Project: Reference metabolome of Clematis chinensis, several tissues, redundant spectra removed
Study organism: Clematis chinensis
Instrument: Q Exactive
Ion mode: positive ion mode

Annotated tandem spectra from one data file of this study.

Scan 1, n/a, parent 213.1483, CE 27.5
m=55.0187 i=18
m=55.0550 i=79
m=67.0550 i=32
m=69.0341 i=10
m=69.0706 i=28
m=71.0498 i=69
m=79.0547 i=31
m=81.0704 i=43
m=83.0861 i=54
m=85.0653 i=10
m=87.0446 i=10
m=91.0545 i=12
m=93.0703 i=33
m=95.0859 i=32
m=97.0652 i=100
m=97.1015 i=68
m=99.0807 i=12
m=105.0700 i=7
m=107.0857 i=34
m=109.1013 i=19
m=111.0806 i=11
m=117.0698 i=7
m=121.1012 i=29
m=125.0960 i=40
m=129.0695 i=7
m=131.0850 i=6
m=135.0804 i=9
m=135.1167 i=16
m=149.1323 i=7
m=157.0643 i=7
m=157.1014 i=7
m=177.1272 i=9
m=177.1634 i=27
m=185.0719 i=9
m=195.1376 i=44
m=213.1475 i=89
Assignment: Composition C12H21O3+; not identified further. Confidence 1.00.
Fragment ions: m/z 55.0187 C3H3O+; m/z 55.0550 C4H7+; m/z 67.0550 C5H7+; m/z 69.0341 C4H5O+; m/z 69.0706 C5H9+; m/z 71.0498 C4H7O+; m/z 79.0547 C6H7+; m/z 81.0704 C6H9+; m/z 83.0861 C6H11+; m/z 85.0653 C5H9O+; m/z 87.0446 C4H7O2+; m/z 91.0545 C7H7+; m/z 93.0703 C7H9+; m/z 95.0859 C7H11+; m/z 97.0652 C6H9O+; m/z 97.1015 C7H13+; m/z 99.0807 C6H11O+; m/z 105.0700 C8H9+; m/z 107.0857 C8H11+; m/z 109.1013 C8H13+; m/z 111.0806 C7H11O+; m/z 117.0698 C9H9+ (loss of C3H12O3); m/z 121.1012 C9H13+ (loss of C3H8O3); m/z 125.0960 C8H13O+ (loss of C4H8O2); m/z 129.0695 C10H9+ (loss of C2H12O3); m/z 131.0850 C10H11+ (loss of C2H10O3); m/z 135.0804 C9H11O+ (loss of C3H10O2); m/z 135.1167 C10H15+ (loss of C2H6O3); m/z 149.1323 C11H17+ (loss of CH2O2 + H2O); m/z 177.1272 C12H17O+ (loss of 2 H2O); m/z 195.1376 C12H19O2+ (loss of H2O); m/z 213.1475 C12H21O3+ precursor

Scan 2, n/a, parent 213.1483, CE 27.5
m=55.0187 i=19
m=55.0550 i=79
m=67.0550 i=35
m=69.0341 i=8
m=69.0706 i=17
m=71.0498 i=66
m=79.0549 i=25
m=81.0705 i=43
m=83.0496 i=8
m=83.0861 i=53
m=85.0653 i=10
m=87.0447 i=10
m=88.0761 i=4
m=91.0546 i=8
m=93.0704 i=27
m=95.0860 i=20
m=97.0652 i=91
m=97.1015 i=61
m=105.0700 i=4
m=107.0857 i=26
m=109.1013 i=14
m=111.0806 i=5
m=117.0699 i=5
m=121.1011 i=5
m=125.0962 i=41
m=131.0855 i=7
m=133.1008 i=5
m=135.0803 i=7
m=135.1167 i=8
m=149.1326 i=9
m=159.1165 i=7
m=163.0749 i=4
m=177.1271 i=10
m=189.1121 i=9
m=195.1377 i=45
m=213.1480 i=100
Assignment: Composition C12H21O3+; not identified further. Confidence 1.00.
Fragment ions: m/z 55.0187 C3H3O+; m/z 55.0550 C4H7+; m/z 67.0550 C5H7+; m/z 69.0341 C4H5O+; m/z 69.0706 C5H9+; m/z 71.0498 C4H7O+; m/z 79.0549 C6H7+; m/z 81.0705 C6H9+; m/z 83.0496 C5H7O+; m/z 83.0861 C6H11+; m/z 85.0653 C5H9O+; m/z 87.0447 C4H7O2+; m/z 91.0546 C7H7+; m/z 93.0704 C7H9+; m/z 95.0860 C7H11+; m/z 97.0652 C6H9O+; m/z 97.1015 C7H13+; m/z 105.0700 C8H9+; m/z 107.0857 C8H11+; m/z 109.1013 C8H13+; m/z 111.0806 C7H11O+; m/z 117.0699 C9H9+ (loss of C3H12O3); m/z 121.1011 C9H13+ (loss of C3H8O3); m/z 125.0962 C8H13O+ (loss of C4H8O2); m/z 131.0855 C10H11+ (loss of C2H10O3); m/z 133.1008 C10H13+ (loss of C2H8O3); m/z 135.0803 C9H11O+ (loss of C3H10O2); m/z 135.1167 C10H15+ (loss of C2H6O3); m/z 149.1326 C11H17+ (loss of CH2O2 + H2O); m/z 159.1165 C12H15+ (loss of 3 H2O); m/z 177.1271 C12H17O+ (loss of 2 H2O); m/z 195.1377 C12H19O2+ (loss of H2O); m/z 213.1480 C12H21O3+ precursor

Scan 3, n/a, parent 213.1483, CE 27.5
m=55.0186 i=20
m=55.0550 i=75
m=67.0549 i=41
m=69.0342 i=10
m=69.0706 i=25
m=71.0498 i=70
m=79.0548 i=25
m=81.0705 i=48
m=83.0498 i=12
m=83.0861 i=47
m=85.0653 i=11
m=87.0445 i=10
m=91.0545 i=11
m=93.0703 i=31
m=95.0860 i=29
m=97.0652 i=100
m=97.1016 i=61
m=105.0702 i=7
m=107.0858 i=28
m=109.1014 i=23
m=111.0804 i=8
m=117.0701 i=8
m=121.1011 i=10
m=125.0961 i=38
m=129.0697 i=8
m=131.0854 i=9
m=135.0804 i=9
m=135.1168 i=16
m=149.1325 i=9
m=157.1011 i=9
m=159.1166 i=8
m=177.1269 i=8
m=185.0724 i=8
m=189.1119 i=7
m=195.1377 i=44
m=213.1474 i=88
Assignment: Composition C12H21O3+; not identified further. Confidence 1.00.
Fragment ions: m/z 55.0186 C3H3O+; m/z 55.0550 C4H7+; m/z 67.0549 C5H7+; m/z 69.0342 C4H5O+; m/z 69.0706 C5H9+; m/z 71.0498 C4H7O+; m/z 79.0548 C6H7+; m/z 81.0705 C6H9+; m/z 83.0498 C5H7O+; m/z 83.0861 C6H11+; m/z 85.0653 C5H9O+; m/z 87.0445 C4H7O2+; m/z 91.0545 C7H7+; m/z 93.0703 C7H9+; m/z 95.0860 C7H11+; m/z 97.0652 C6H9O+; m/z 97.1016 C7H13+; m/z 105.0702 C8H9+; m/z 107.0858 C8H11+; m/z 109.1014 C8H13+; m/z 111.0804 C7H11O+; m/z 117.0701 C9H9+ (loss of C3H12O3); m/z 121.1011 C9H13+ (loss of C3H8O3); m/z 125.0961 C8H13O+ (loss of C4H8O2); m/z 129.0697 C10H9+ (loss of C2H12O3); m/z 131.0854 C10H11+ (loss of C2H10O3); m/z 135.0804 C9H11O+ (loss of C3H10O2); m/z 135.1168 C10H15+ (loss of C2H6O3); m/z 149.1325 C11H17+ (loss of CH2O2 + H2O); m/z 159.1166 C12H15+ (loss of 3 H2O); m/z 177.1269 C12H17O+ (loss of 2 H2O); m/z 195.1377 C12H19O2+ (loss of H2O); m/z 213.1474 C12H21O3+ precursor

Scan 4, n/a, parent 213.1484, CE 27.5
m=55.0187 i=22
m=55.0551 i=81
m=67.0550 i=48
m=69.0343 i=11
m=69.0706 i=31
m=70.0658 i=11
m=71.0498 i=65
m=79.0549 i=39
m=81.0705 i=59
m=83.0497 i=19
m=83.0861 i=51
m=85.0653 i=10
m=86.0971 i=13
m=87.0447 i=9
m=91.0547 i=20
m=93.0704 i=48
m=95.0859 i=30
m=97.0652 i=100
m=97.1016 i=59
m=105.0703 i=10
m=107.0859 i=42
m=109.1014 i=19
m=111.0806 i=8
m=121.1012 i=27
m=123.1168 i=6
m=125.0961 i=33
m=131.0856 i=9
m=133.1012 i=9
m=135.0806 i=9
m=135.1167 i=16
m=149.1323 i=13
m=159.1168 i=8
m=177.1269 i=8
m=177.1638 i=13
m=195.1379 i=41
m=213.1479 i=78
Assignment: Precursor ion composition C12H21O3+; no structure assigned.
Fragment ions: m/z 55.0187 C3H3O+; m/z 55.0551 C4H7+; m/z 67.0550 C5H7+; m/z 69.0343 C4H5O+; m/z 69.0706 C5H9+; m/z 71.0498 C4H7O+; m/z 79.0549 C6H7+; m/z 81.0705 C6H9+; m/z 83.0497 C5H7O+; m/z 83.0861 C6H11+; m/z 85.0653 C5H9O+; m/z 87.0447 C4H7O2+; m/z 91.0547 C7H7+; m/z 93.0704 C7H9+; m/z 95.0859 C7H11+; m/z 97.0652 C6H9O+; m/z 97.1016 C7H13+; m/z 105.0703 C8H9+; m/z 107.0859 C8H11+; m/z 109.1014 C8H13+; m/z 111.0806 C7H11O+; m/z 121.1012 C9H13+ (loss of C3H8O3); m/z 123.1168 C9H15+ (loss of C3H6O3); m/z 125.0961 C8H13O+ (loss of C4H8O2); m/z 131.0856 C10H11+ (loss of C2H10O3); m/z 133.1012 C10H13+ (loss of C2H8O3); m/z 135.0806 C9H11O+ (loss of C3H10O2); m/z 135.1167 C10H15+ (loss of C2H6O3); m/z 149.1323 C11H17+ (loss of CH2O2 + H2O); m/z 159.1168 C12H15+ (loss of 3 H2O); m/z 177.1269 C12H17O+ (loss of 2 H2O); m/z 195.1379 C12H19O2+ (loss of H2O); m/z 213.1479 C12H21O3+ precursor

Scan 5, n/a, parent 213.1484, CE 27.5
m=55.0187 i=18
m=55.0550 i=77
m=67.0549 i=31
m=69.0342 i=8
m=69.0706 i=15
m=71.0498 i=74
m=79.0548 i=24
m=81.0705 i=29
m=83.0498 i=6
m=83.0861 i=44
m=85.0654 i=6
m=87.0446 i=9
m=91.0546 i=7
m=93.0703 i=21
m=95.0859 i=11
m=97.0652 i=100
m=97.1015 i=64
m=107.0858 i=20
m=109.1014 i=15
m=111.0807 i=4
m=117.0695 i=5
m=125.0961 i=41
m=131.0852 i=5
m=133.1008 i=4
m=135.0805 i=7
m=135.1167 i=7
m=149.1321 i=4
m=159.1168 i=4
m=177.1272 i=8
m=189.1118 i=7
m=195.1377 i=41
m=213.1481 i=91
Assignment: Composition C12H21O3+; not identified further. Confidence 1.00.
Fragment ions: m/z 55.0187 C3H3O+; m/z 55.0550 C4H7+; m/z 67.0549 C5H7+; m/z 69.0342 C4H5O+; m/z 69.0706 C5H9+; m/z 71.0498 C4H7O+; m/z 79.0548 C6H7+; m/z 81.0705 C6H9+; m/z 83.0498 C5H7O+; m/z 83.0861 C6H11+; m/z 85.0654 C5H9O+; m/z 87.0446 C4H7O2+; m/z 91.0546 C7H7+; m/z 93.0703 C7H9+; m/z 95.0859 C7H11+; m/z 97.0652 C6H9O+; m/z 97.1015 C7H13+; m/z 107.0858 C8H11+; m/z 109.1014 C8H13+; m/z 117.0695 C9H9+ (loss of C3H12O3); m/z 125.0961 C8H13O+ (loss of C4H8O2); m/z 131.0852 C10H11+ (loss of C2H10O3); m/z 135.0805 C9H11O+ (loss of C3H10O2); m/z 135.1167 C10H15+ (loss of C2H6O3); m/z 177.1272 C12H17O+ (loss of 2 H2O); m/z 195.1377 C12H19O2+ (loss of H2O); m/z 213.1481 C12H21O3+ precursor

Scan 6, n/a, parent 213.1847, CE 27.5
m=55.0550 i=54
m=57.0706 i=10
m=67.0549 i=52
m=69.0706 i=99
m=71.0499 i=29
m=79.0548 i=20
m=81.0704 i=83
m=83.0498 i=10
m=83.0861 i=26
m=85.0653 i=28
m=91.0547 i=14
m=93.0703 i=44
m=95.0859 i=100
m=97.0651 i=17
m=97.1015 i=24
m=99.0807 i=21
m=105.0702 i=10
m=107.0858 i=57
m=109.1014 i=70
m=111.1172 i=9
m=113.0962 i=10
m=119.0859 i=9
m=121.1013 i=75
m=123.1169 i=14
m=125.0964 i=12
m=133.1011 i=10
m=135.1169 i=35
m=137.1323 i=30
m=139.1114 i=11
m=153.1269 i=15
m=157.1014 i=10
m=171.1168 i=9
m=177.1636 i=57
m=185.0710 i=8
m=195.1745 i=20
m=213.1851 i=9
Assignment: Composition C13H25O2+; not identified further. Confidence 1.00.
Fragment ions: m/z 55.0550 C4H7+; m/z 57.0706 C4H9+; m/z 67.0549 C5H7+; m/z 69.0706 C5H9+; m/z 71.0499 C4H7O+; m/z 79.0548 C6H7+; m/z 81.0704 C6H9+; m/z 83.0498 C5H7O+; m/z 83.0861 C6H11+; m/z 85.0653 C5H9O+; m/z 91.0547 C7H7+; m/z 93.0703 C7H9+; m/z 95.0859 C7H11+; m/z 97.0651 C6H9O+; m/z 97.1015 C7H13+; m/z 99.0807 C6H11O+; m/z 105.0702 C8H9+; m/z 107.0858 C8H11+; m/z 109.1014 C8H13+; m/z 111.1172 C8H15+; m/z 113.0962 C7H13O+; m/z 123.1169 C9H15+ (loss of C4H10O2); m/z 125.0964 C8H13O+ (loss of C5H12O); m/z 133.1011 C10H13+ (loss of C3H12O2); m/z 135.1169 C10H15+ (loss of C3H10O2); m/z 137.1323 C10H17+ (loss of C3H8O2); m/z 139.1114 C9H15O+ (loss of C4H10O); m/z 153.1269 C10H17O+ (loss of C3H8O); m/z 177.1636 C13H21+ (loss of 2 H2O); m/z 195.1745 C13H23O+ (loss of H2O); m/z 213.1851 C13H25O2+ precursor

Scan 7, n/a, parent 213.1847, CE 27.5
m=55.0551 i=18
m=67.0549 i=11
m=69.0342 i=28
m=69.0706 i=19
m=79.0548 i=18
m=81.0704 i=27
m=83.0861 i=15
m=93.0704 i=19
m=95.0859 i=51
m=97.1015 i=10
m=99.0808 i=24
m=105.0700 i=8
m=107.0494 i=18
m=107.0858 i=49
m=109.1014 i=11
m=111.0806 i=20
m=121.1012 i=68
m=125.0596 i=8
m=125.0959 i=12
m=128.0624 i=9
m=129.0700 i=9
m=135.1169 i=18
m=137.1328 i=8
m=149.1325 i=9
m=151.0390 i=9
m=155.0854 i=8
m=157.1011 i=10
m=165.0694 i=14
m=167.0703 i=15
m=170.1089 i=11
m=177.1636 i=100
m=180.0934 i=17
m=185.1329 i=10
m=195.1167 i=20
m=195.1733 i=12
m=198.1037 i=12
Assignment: Composition C13H25O2+; not identified further. Confidence 1.00.
Fragment ions: m/z 55.0551 C4H7+; m/z 67.0549 C5H7+; m/z 69.0342 C4H5O+; m/z 69.0706 C5H9+; m/z 79.0548 C6H7+; m/z 81.0704 C6H9+; m/z 83.0861 C6H11+; m/z 93.0704 C7H9+; m/z 95.0859 C7H11+; m/z 97.1015 C7H13+; m/z 99.0808 C6H11O+; m/z 105.0700 C8H9+; m/z 107.0858 C8H11+; m/z 109.1014 C8H13+; m/z 111.0806 C7H11O+; m/z 125.0959 C8H13O+ (loss of C5H12O); m/z 135.1169 C10H15+ (loss of C3H10O2); m/z 137.1328 C10H17+ (loss of C3H8O2); m/z 149.1325 C11H17+ (loss of C2H8O2); m/z 177.1636 C13H21+ (loss of 2 H2O)

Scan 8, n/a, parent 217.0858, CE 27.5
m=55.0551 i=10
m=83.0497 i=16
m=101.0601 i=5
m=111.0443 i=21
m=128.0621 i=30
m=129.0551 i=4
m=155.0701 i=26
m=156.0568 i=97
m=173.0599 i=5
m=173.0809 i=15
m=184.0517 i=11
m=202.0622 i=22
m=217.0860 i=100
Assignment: Composition C13H13O3+; not identified further. Confidence 0.99.
Fragment ions: m/z 55.0551 C4H7+; m/z 83.0497 C5H7O+; m/z 101.0601 C5H9O2+; m/z 111.0443 C6H7O2+; m/z 128.0621 C10H8+•; m/z 156.0568 C11H8O+•; m/z 173.0599 C11H9O2+ (loss of C2H4O); m/z 184.0517 C12H8O2+•; m/z 202.0622 C12H10O3+•; m/z 217.0860 C13H13O3+ precursor

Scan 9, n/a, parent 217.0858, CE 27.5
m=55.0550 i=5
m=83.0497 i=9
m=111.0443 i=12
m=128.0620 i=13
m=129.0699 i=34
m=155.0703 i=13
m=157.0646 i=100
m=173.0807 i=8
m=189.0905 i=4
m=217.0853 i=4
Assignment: Composition C13H13O3+; not identified further. Confidence 1.00.
Fragment ions: m/z 55.0550 C4H7+; m/z 83.0497 C5H7O+; m/z 111.0443 C6H7O2+; m/z 128.0620 C10H8+•; m/z 129.0699 C10H9+ (loss of C3H4O3); m/z 157.0646 C11H9O+ (loss of C2H4O2); m/z 217.0853 C13H13O3+ precursor

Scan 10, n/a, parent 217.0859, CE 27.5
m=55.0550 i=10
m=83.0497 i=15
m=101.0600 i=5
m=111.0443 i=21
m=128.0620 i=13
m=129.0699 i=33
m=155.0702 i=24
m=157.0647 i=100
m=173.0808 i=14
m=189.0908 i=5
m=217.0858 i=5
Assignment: Composition C13H13O3+; not identified further. Confidence 1.00.
Fragment ions: m/z 55.0550 C4H7+; m/z 83.0497 C5H7O+; m/z 101.0600 C5H9O2+; m/z 111.0443 C6H7O2+; m/z 128.0620 C10H8+•; m/z 129.0699 C10H9+ (loss of C3H4O3); m/z 157.0647 C11H9O+ (loss of C2H4O2); m/z 189.0908 C12H13O2+ (loss of CO); m/z 217.0858 C13H13O3+ precursor

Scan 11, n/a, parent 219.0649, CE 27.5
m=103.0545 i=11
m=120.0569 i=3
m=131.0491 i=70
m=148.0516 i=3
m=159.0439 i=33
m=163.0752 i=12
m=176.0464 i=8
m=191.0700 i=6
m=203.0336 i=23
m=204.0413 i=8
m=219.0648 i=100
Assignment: Composition C12H11O4+; not identified further. Confidence 1.00.
Fragment ions: m/z 103.0545 C8H7+; m/z 131.0491 C9H7O+ (loss of C3H4O3); m/z 159.0439 C10H7O2+ (loss of C2H4O2); m/z 163.0752 C10H11O2+ (loss of C2O2); m/z 176.0464 C10H8O3+•; m/z 191.0700 C11H11O3+ (loss of CO); m/z 203.0336 C11H7O4+ (loss of CH4); m/z 204.0413 C11H8O4+•; m/z 219.0648 C12H11O4+ precursor

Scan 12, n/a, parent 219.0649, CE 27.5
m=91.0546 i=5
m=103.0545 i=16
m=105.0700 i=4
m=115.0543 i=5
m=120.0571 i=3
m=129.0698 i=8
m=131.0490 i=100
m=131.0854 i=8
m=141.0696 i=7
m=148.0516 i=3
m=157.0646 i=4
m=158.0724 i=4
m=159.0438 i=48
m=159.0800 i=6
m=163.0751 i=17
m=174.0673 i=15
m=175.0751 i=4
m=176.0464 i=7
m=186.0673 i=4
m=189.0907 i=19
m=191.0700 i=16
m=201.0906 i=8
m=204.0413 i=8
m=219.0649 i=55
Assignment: Composition C12H11O4+; not identified further. Confidence 1.00.
Fragment ions: m/z 91.0546 C7H7+; m/z 103.0545 C8H7+; m/z 115.0543 C9H7+; m/z 129.0698 C10H9+ (loss of C2H2O4); m/z 131.0490 C9H7O+ (loss of C3H4O3); m/z 131.0854 C10H11+ (loss of C2O4); m/z 141.0696 C11H9+ (loss of CH2O4); m/z 157.0646 C11H9O+ (loss of CH2O3); m/z 159.0438 C10H7O2+ (loss of C2H4O2); m/z 163.0751 C10H11O2+ (loss of C2O2); m/z 174.0673 C11H10O2+•; m/z 191.0700 C11H11O3+ (loss of CO); m/z 219.0649 C12H11O4+ precursor

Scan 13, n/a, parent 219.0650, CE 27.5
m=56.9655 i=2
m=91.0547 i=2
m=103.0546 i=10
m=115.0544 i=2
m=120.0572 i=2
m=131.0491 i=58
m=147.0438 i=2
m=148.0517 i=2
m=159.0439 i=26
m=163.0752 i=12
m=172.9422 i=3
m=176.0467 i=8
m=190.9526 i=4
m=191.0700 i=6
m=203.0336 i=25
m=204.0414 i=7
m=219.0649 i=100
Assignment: Composition C12H11O4+; not identified further. Confidence 1.00.
Fragment ions: m/z 103.0546 C8H7+; m/z 131.0491 C9H7O+ (loss of C3H4O3); m/z 159.0439 C10H7O2+ (loss of C2H4O2); m/z 163.0752 C10H11O2+ (loss of C2O2); m/z 176.0467 C10H8O3+•; m/z 191.0700 C11H11O3+ (loss of CO); m/z 203.0336 C11H7O4+ (loss of CH4); m/z 204.0414 C11H8O4+•; m/z 219.0649 C12H11O4+ precursor

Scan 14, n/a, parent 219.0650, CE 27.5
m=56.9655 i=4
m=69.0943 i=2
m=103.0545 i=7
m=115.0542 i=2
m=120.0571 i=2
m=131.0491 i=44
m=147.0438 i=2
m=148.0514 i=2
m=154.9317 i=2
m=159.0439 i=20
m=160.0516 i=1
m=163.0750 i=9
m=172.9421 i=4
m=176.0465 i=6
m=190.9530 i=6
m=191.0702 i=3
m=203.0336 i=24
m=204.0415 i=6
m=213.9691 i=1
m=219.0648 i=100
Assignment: Composition C12H11O4+; not identified further. Confidence 1.00.
Fragment ions: m/z 103.0545 C8H7+; m/z 131.0491 C9H7O+ (loss of C3H4O3); m/z 159.0439 C10H7O2+ (loss of C2H4O2); m/z 163.0750 C10H11O2+ (loss of C2O2); m/z 176.0465 C10H8O3+•; m/z 191.0702 C11H11O3+ (loss of CO); m/z 203.0336 C11H7O4+ (loss of CH4); m/z 204.0415 C11H8O4+•; m/z 219.0648 C12H11O4+ precursor

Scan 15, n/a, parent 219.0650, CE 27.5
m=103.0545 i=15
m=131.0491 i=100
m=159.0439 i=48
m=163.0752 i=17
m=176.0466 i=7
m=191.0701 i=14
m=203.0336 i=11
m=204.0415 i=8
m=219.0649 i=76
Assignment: Composition C12H11O4+; not identified further. Confidence 1.00.
Fragment ions: m/z 103.0545 C8H7+; m/z 131.0491 C9H7O+ (loss of C3H4O3); m/z 159.0439 C10H7O2+ (loss of C2H4O2); m/z 163.0752 C10H11O2+ (loss of C2O2); m/z 191.0701 C11H11O3+ (loss of CO); m/z 203.0336 C11H7O4+ (loss of CH4); m/z 219.0649 C12H11O4+ precursor

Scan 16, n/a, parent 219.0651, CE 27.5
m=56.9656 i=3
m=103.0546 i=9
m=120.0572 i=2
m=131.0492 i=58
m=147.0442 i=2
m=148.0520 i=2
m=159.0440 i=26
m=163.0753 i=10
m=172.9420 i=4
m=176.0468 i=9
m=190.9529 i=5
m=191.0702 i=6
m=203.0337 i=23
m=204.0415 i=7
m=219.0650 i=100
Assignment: Composition C12H11O4+; not identified further. Confidence 1.00.
Fragment ions: m/z 103.0546 C8H7+; m/z 131.0492 C9H7O+ (loss of C3H4O3); m/z 159.0440 C10H7O2+ (loss of C2H4O2); m/z 163.0753 C10H11O2+ (loss of C2O2); m/z 176.0468 C10H8O3+•; m/z 191.0702 C11H11O3+ (loss of CO); m/z 203.0337 C11H7O4+ (loss of CH4); m/z 204.0415 C11H8O4+•; m/z 219.0650 C12H11O4+ precursor

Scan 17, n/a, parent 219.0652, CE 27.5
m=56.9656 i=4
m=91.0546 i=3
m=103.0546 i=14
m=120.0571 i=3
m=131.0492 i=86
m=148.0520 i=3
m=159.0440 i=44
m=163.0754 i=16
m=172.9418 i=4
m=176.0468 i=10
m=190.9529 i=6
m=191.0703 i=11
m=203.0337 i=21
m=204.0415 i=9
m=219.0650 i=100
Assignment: Likely formula C12H10O4 ([M+H]+, ion C12H11O4+). Confidence 0.95.
Possible structures for C12H10O4 [M+H]+ (probability): COc1c2c(cc3ccc(=O)oc13)CCO2, p=40%; none of these, p=60%
Fragment ions: m/z 103.0546 C8H7+; m/z 131.0492 C9H7O+ (loss of C3H4O3); m/z 159.0440 C10H7O2+ (loss of C2H4O2); m/z 163.0754 C10H11O2+ (loss of C2O2); m/z 176.0468 C10H8O3+•; m/z 191.0703 C11H11O3+ (loss of CO); m/z 203.0337 C11H7O4+ (loss of CH4); m/z 204.0415 C11H8O4+•; m/z 219.0650 C12H11O4+ precursor

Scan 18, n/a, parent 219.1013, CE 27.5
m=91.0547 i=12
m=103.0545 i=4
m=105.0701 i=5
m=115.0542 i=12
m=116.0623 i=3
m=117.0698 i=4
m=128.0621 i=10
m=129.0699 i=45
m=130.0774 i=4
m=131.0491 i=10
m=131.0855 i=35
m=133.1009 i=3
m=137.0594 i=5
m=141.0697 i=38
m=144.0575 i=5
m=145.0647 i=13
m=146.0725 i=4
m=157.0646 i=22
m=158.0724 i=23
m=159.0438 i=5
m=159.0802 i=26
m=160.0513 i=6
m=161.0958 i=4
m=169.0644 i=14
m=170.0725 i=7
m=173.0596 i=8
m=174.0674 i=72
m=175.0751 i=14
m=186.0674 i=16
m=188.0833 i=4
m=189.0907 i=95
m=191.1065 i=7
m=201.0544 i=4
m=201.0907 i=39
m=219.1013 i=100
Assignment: Composition C13H15O3+; not identified further. Confidence 1.00.
Fragment ions: m/z 91.0547 C7H7+; m/z 103.0545 C8H7+; m/z 105.0701 C8H9+; m/z 115.0542 C9H7+; m/z 128.0621 C10H8+•; m/z 129.0699 C10H9+ (loss of C3H6O3); m/z 131.0491 C9H7O+ (loss of C4H8O2); m/z 131.0855 C10H11+ (loss of C3H4O3); m/z 137.0594 C8H9O2+ (loss of C5H6O); m/z 141.0697 C11H9+ (loss of C2H6O3); m/z 145.0647 C10H9O+ (loss of C3H6O2); m/z 157.0646 C11H9O+ (loss of C2H6O2); m/z 158.0724 C11H10O+•; m/z 159.0438 C10H7O2+ (loss of C3H8O); m/z 159.0802 C11H11O+ (loss of C2H4O2); m/z 169.0644 C12H9O+ (loss of CH6O2); m/z 173.0596 C11H9O2+ (loss of C2H6O); m/z 174.0674 C11H10O2+•; m/z 175.0751 C11H11O2+ (loss of C2H4O); m/z 186.0674 C12H10O2+•; m/z 189.0907 C12H13O2+ (loss of CH2O); m/z 191.1065 C12H15O2+ (loss of CO); m/z 201.0907 C13H13O2+ (loss of H2O); m/z 219.1013 C13H15O3+ precursor
